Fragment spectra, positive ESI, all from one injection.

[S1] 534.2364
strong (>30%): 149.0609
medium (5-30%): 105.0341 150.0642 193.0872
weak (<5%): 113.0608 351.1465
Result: C27H36NO10+; most likely C27H32O10 as [M+NH4]+. No structure assigned. Class: Benzene and substituted derivatives. Observed at 388 s.
Ranked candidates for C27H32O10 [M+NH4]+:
  O=C(CCCC(=O)OCCOCCOC(=O)c1ccccc1)OCCOCCOC(=O)c1ccccc1 (in silico) 20%
  not listed 80%
Peak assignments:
  193.0872: C11H13O3+
  149.0609: C9H9O2+
  105.0341: C7H5O+

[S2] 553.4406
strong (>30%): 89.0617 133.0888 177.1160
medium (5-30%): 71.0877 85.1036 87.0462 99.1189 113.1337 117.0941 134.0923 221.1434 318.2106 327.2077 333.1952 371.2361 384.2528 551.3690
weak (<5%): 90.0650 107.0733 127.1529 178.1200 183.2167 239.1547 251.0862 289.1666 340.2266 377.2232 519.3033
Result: Composition C28H61N2O8+; not identified further. Another ion of the same compound would help confirm this. Observed at 440 s.
Peak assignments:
  371.2361: C15H35N2O8+
  289.1666: C14H25O6+
  239.1547: C16H19N2+
  113.1337: C8H17+
  99.1189: C7H15+

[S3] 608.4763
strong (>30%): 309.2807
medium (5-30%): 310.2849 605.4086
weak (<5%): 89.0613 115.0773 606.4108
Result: C32H66NO9+; most likely C32H62O9 as [M+NH4]+. No structure assigned. Observed at 513 s.
Ranked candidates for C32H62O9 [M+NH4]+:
  CCCCCCCCC=CCCCCCCCC(=O)OCCOCCOCCOCCOCCOCCOCCO (in silico) 19%
  not listed 81%
Peak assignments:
  309.2807: C20H37O2+

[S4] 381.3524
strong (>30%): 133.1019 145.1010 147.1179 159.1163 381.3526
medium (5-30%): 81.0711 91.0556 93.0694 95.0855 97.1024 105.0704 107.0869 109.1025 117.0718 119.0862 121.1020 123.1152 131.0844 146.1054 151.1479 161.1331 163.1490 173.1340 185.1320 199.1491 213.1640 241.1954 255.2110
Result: Composition C28H45+; not identified further. Class: Steroids and steroid derivatives. Observed at 540 s.
Peak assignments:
  381.3526: C28H45+ (precursor)
  255.2110: C19H27+
  241.1954: C18H25+
  213.1640: C16H21+
  199.1491: C15H19+
  185.1320: C14H17+
  173.1340: C13H17+
  163.1490: C12H19+
  161.1331: C12H17+
  159.1163: C12H15+
  151.1479: C11H19+
  147.1179: C11H15+
  145.1010: C11H13+
  133.1019: C10H13+
  131.0844: C10H11+
  123.1152: C9H15+
  121.1020: C9H13+
  119.0862: C9H11+
  117.0718: C9H9+
  109.1025: C8H13+
  107.0869: C8H11+
  105.0704: C8H9+
  97.1024: C7H13+
  95.0855: C7H11+
  93.0694: C7H9+
  91.0556: C7H7+
  81.0711: C6H9+

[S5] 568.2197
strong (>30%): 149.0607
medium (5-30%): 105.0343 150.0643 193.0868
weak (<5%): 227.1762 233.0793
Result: C30H34NO10+; most likely C30H30O10 as [M+NH4]+. No structure assigned. Observed at 403 s.
Ranked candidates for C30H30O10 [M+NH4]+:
  O=C(OCCOCCOC(=O)c1ccccc1C(=O)OCCOCCOC(=O)c1ccccc1)c1ccccc1 (in silico) 19%
  not listed 81%
Peak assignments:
  233.0793: C13H13O4+
  193.0868: C11H13O3+
  149.0607: C9H9O2+
  105.0343: C7H5O+

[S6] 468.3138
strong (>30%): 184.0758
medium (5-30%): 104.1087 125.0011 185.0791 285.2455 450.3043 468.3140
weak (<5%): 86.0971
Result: Composition C22H47NO7P+; not identified further. Class: Glycerophospholipids. Observed at 355 s.
Peak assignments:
  468.3140: C22H47NO7P+ (precursor)
  125.0011: C2H6O4P+
  104.1087: C5H14NO+
  86.0971: C5H12N+

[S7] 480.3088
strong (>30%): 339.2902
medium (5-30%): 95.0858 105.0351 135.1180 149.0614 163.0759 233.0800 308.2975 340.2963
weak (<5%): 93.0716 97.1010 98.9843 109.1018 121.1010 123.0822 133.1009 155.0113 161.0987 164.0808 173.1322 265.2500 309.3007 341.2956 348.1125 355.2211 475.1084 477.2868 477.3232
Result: [M+H]+ of LPE 18:1, C23H46NO7P (rule-based lipid annotation). Double-bond position and branching are not determined. Observed at 399 s.
Peak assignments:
  339.2902: C21H39O3+
  308.2975: C20H38NO+
  163.0759: C10H11O2+
  149.0614: C9H9O2+
  135.1180: C10H15+
  123.0822: C8H11O+
  121.1010: C9H13+
  109.1018: C8H13+
  105.0351: C7H5O+
  97.1010: C7H13+
  95.0858: C7H11+

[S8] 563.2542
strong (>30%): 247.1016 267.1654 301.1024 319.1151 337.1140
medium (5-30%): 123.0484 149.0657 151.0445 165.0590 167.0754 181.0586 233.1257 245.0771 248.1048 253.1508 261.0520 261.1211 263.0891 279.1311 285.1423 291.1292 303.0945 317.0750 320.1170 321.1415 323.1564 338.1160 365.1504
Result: Best formula C33H33F3N2O3 as [M+H]+; not identified further. Observed at 208 s.
Peak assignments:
  233.1257: C11H16F3N2+

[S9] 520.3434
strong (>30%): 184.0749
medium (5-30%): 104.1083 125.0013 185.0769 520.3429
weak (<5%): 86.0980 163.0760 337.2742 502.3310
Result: [M+H]+ of LPC 18:2, C26H50NO7P (rule-based lipid annotation). Observed at 379 s.
Peak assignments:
  520.3429: C26H51NO7P+ (precursor)
  502.3310: C26H49NO6P+ (loss of H2O)
  125.0013: C2H6O4P+
  104.1083: C5H14NO+

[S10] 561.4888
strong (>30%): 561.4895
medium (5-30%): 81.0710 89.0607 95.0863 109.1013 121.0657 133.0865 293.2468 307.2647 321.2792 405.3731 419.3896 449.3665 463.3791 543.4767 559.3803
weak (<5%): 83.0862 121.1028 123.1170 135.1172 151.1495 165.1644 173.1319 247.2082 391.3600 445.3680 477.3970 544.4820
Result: Composition C36H65O4+; not identified further. Class: Fatty Acyls. Observed at 412 s.
Peak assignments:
  561.4895: C36H65O4+ (precursor)
  543.4767: C36H63O3+ (loss of H2O)
  477.3970: C30H53O4+ (loss of C6H12)
  463.3791: C29H51O4+ (loss of C7H14)
  449.3665: C28H49O4+
  445.3680: C29H49O3+
  419.3896: C28H51O2+
  405.3731: C27H49O2+
  391.3600: C26H47O2+
  321.2792: C21H37O2+
  307.2647: C20H35O2+
  293.2468: C19H33O2+
  247.2082: C17H27O+
  173.1319: C13H17+
  165.1644: C12H21+
  151.1495: C11H19+
  135.1172: C10H15+
  123.1170: C9H15+
  121.1028: C9H13+
  121.0657: C8H9O+
  109.1013: C8H13+
  95.0863: C7H11+
  83.0862: C6H11+
  81.0710: C6H9+

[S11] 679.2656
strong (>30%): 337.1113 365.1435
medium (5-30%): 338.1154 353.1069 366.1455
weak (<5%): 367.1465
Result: No confident match or formula. Observed at 313 s.

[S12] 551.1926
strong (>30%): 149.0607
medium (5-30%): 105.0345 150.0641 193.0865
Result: Composition C30H31O10+; not identified further. Class: Benzene and substituted derivatives. Observed at 403 s.
Peak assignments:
  193.0865: C11H13O3+
  149.0607: C9H9O2+
  105.0345: C7H5O+

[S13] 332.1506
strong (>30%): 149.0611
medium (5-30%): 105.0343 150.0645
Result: Diethylene glycol dibenzoate, O=C(OCCOCCOC(=O)c1ccccc1)c1ccccc1; C18H18O5, [M+NH4]+. No standard was run. Class: Benzene and substituted derivatives. Observed at 44 s.
Ranked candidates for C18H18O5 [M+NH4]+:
  Diethylene glycol dibenzoate, O=C(OCCOCCOC(=O)c1ccccc1)c1ccccc1 97%
  not listed 3%
Peak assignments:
  149.0611: C9H9O2+
  105.0343: C7H5O+ benzoyl

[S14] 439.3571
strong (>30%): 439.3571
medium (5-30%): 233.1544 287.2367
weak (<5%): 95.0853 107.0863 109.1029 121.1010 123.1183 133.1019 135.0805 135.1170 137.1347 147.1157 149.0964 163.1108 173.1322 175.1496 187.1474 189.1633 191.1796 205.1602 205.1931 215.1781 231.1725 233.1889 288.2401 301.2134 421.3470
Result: C30H47O2+; most likely C30H46O2 as [M+H]+. No structure assigned. Class: Prenol lipids. Observed at 548 s.
Ranked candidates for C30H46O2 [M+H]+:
  Olean-12-ene-3,11-dione, CC1(C)CCC2(C)CCC3(C)C(=CC(=O)C4C5(C)CCC(=O)C(C)(C)C5CCC43C)C2C1 16%
  CC1CCC2(C)CCC3(C)C(=CC(=O)C4C5(C)CCC(=O)C(C)(C)C5CCC43C)C2C1C 10%
  CC1(CO)CCC2(C)CCC3(C)C(=CC(=O)C4C5(C)CC=CC(C)(C)C5CCC43C)C2C1 4%
  not listed 70%
Peak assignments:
  439.3571: C30H47O2+ (precursor)
  421.3470: C30H45O+ (loss of H2O)
  301.2134: C20H29O2+
  287.2367: C20H31O+
  233.1889: C16H25O+
  233.1544: C15H21O2+
  231.1725: C16H23O+
  215.1781: C16H23+
  205.1931: C15H25+
  205.1602: C14H21O+
  191.1796: C14H23+
  189.1633: C14H21+
  187.1474: C14H19+
  175.1496: C13H19+
  173.1322: C13H17+
  163.1108: C11H15O+
  149.0964: C10H13O+
  147.1157: C11H15+
  135.1170: C10H15+
  135.0805: C9H11O+
  133.1019: C10H13+
  123.1183: C9H15+
  121.1010: C9H13+
  109.1029: C8H13+
  107.0863: C8H11+
  95.0853: C7H11+

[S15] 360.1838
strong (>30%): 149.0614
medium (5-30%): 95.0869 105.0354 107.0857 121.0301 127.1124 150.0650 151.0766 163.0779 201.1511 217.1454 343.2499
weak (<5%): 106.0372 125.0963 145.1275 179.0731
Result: Composition C20H26NO5+; not identified further. Observed at 362 s.
Peak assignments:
  217.1454: C11H21O4+
  151.0766: C9H11O2+
  149.0614: C9H9O2+
  127.1124: C8H15O+
  125.0963: C8H13O+
  121.0301: C7H5O2+
  107.0857: C8H11+
  105.0354: C7H5O+
  95.0869: C7H11+

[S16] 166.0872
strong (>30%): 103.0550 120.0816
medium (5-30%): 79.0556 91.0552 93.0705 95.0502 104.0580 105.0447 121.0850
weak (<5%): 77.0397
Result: Putatively Phenylalanine (C9H11NO2, [M+H]+): OC(=O)C(N)Cc1ccccc1 A positional isomer or stereoisomer could give the same spectrum. Class: Organic acids and derivatives / Carboxylic acids and derivatives. Observed at 32 s.
Peak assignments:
  120.0816: C8H10N+ phenylalanine immonium
  103.0550: C8H7+ (loss of CH5NO2)
  95.0502: C6H7O+ (loss of C3H5NO)
  93.0705: C7H9+ (loss of C2H3NO2)
  91.0552: C7H7+ benzyl/tropylium
  79.0556: C6H7+ (loss of C3H5NO2)

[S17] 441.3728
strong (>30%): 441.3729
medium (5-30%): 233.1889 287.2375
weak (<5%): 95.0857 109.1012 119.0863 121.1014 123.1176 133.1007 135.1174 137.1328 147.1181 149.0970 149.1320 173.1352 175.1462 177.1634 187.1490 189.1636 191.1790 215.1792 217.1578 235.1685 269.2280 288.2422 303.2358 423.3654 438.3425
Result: [M+H]+ of C30H48O2. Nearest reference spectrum 11-oxo-alpha-amyrin, CC1CCC2(C)CCC3(C)C(=CC(=O)C4C5(C)CCC(O)C(C)(C)C5CCC43C)C2C1C; the fit is partial, so an isomer is as likely. (Lipids and lipid-like molecules / Prenol lipids). Observed at 538 s.
Peak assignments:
  441.3729: C30H49O2+ (precursor)
  423.3654: C30H47O+ (loss of H2O)
  287.2375: C20H31O+
  269.2280: C20H29+
  235.1685: C15H23O2+
  233.1889: C16H25O+
  215.1792: C16H23+
  191.1790: C14H23+
  189.1636: C14H21+
  187.1490: C14H19+
  177.1634: C13H21+
  149.1320: C11H17+
  149.0970: C10H13O+
  147.1181: C11H15+
  137.1328: C10H17+
  135.1174: C10H15+
  133.1007: C10H13+
  123.1176: C9H15+
  121.1014: C9H13+
  119.0863: C9H11+
  109.1012: C8H13+
  95.0857: C7H11+

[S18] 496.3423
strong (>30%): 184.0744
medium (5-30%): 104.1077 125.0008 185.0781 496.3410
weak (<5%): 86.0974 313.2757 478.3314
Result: Fragments are those of a lysophosphatidylcholine. Mass fits LPC 16:0, C24H50NO7P, as [M+H]+. Branching and the place of the chain on the backbone are not determined. Observed at 392 s.
Peak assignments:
  496.3410: C24H51NO7P+ (precursor)
  313.2757: C19H37O3+
  125.0008: C2H6O4P+
  104.1077: C5H14NO+
  86.0974: C5H12N+

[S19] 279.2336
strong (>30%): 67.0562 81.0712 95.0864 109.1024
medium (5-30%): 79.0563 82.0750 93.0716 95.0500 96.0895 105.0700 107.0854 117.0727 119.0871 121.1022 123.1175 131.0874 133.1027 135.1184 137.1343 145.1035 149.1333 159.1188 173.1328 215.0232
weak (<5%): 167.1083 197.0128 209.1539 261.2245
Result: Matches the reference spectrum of FA 18:3: C18H30O2, ion [M+H]+. The chain is known only by its carbons and double bonds. Compound class: fatty acid. Observed at 394 s.
Peak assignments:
  261.2245: C18H29O+ (loss of H2O)
  209.1539: C13H21O2+ (loss of C5H10)
  167.1083: C10H15O2+
  149.1333: C11H17+
  137.1343: C10H17+
  135.1184: C10H15+
  133.1027: C10H13+
  131.0874: C10H11+
  123.1175: C9H15+
  121.1022: C9H13+
  119.0871: C9H11+
  109.1024: C8H13+
  107.0854: C8H11+
  105.0700: C8H9+
  95.0864: C7H11+
  93.0716: C7H9+
  81.0712: C6H9+
  79.0563: C6H7+
  67.0562: C5H7+

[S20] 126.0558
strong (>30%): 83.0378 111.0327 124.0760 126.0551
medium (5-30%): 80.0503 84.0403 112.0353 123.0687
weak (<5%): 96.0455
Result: C6H8NO2+; most likely C6H7NO2 as [M+H]+. No structure assigned. Observed at 22 s.
Peak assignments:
  126.0551: C6H8NO2+ (precursor)
  96.0455: C5H6NO+ (loss of CH2O)
  80.0503: C5H6N+ (loss of CH2O2)

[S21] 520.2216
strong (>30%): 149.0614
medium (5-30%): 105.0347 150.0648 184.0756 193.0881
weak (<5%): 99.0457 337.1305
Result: Composition C26H34NO10+; not identified further. Class: Benzene and substituted derivatives. Observed at 372 s.
Peak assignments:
  337.1305: C17H21O7+
  193.0881: C11H13O3+
  184.0756: C12H10NO+
  149.0614: C9H9O2+
  105.0347: C7H5O+

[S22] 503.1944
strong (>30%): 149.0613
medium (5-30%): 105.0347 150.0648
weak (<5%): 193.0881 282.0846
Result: C26H31O10+; most likely C26H30O10 as [M+H]+. No structure assigned. Class: Benzene and substituted derivatives. Observed at 372 s.
Ranked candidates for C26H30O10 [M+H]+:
  O=C(CCC(=O)OCCOCCOC(=O)c1ccccc1)OCCOCCOC(=O)c1ccccc1 (in silico) 22%
  not listed 78%
Peak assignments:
  149.0613: C9H9O2+
  105.0347: C7H5O+

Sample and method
Source: Homo sapiens
Acquired on: maXis
Preparation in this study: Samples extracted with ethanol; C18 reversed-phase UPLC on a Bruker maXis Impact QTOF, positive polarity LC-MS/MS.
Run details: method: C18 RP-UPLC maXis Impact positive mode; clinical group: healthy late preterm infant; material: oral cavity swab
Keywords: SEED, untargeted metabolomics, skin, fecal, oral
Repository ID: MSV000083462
